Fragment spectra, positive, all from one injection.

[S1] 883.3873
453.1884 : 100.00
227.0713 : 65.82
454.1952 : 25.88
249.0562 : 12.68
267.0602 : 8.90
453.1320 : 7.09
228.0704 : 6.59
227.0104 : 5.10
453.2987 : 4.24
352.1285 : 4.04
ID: Ion formula C48H60NaO14+; adduct and structure open. Estimated probability 0.95. Elutes at 4.3 min.

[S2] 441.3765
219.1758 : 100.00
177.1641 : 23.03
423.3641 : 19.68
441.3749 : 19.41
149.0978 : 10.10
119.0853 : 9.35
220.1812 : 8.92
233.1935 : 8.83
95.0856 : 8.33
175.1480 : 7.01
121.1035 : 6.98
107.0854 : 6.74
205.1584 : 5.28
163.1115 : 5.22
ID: Likely formula C30H48O2 ([M+H]+, ion C30H49O2+). Estimated probability 0.92. Elutes at 4.8 min.

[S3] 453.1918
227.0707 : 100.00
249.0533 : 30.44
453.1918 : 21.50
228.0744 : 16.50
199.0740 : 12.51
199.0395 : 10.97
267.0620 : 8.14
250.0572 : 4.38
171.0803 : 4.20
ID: Best structure, with high confidence: CC(C)CC(=O)OC1c2c(ccc3ccc(=O)oc23)OC1C(C)(C)OC(=O)CC(C)C (C24H30O7, [M+Na]+). Estimated probability 1.00. Elutes at 4.3 min.
Structure candidates for C24H30O7 [M+Na]+, most likely first: CC(C)CC(=O)OC1c2c(ccc3ccc(=O)oc23)OC1C(C)(C)OC(=O)CC(C)C, p=1.00; none of these, p=0.00

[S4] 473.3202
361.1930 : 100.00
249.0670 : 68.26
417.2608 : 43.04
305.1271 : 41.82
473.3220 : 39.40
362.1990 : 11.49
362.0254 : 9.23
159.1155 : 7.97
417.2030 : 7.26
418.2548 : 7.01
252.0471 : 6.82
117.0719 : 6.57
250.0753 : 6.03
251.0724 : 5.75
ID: Likely formula C29H45O3P ([M+H]+, ion C29H46O3P+). Estimated probability 0.90. Elutes at 5.2 min.
Structure candidates for C29H45O3P [M+H]+, most likely first: CC(C)(C)c1ccc(OP(C)(=O)Oc2ccc(C(C)(C)C)cc2C(C)(C)C)c(C(C)(C)C)c1, p=0.25; bis(2,4-ditert-butylphenyl) methyl phosphite, COP(Oc1ccc(C(C)(C)C)cc1C(C)(C)C)Oc1ccc(C(C)(C)C)cc1C(C)(C)C, p=0.14; Cc1cc(C(C)(C)C)c(OP(O)Oc2ccc(C(C)(C)C)cc2C(C)(C)C)c(C(C)(C)C)c1, p=0.11; none of these, p=0.50

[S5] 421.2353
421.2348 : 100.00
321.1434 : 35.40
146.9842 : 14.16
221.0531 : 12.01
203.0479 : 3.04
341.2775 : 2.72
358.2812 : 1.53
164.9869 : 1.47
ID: Likely formula C18H39O7P ([M+Na]+, ion C18H39NaO7P+). Estimated probability 0.95. Elutes at 4.0 min.
Structure candidates for C18H39O7P [M+Na]+, most likely first: Tri(butoxyethyl)phosphate, CCCCOCCOP(=O)(OCCOCCCC)OCCOCCCC, p=0.16; none of these, p=0.84

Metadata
Instrument: Maxis II HD Bruker q-TOF
Run type: standard
Title: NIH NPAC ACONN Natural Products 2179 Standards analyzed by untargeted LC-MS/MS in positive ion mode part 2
